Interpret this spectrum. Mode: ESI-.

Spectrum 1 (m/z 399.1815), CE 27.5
1) 78.9591=360
2) 231.1030=870 "C14H15O3-"
3) 313.1451=2891 "C19H21O4- loss of C4H6O2"
4) 327.1607=190 "C20H23O4- loss of C3H4O2"
5) 328.1683=1600 "C20H24O4-•"
6) 329.1762=1230 "C20H25O4- loss of C3H2O2"
7) 355.1526=200
8) 356.1631=2140 "C21H24O5-•"
9) 388.1528=540
10) 399.1817=10000 "C23H27O6- (precursor)"
Interpretation: Tentative composition C23H27O6-.

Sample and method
Study organism: Taxus wallichiana var. chinensis
Mass spectrometer: Q Exactive
Study: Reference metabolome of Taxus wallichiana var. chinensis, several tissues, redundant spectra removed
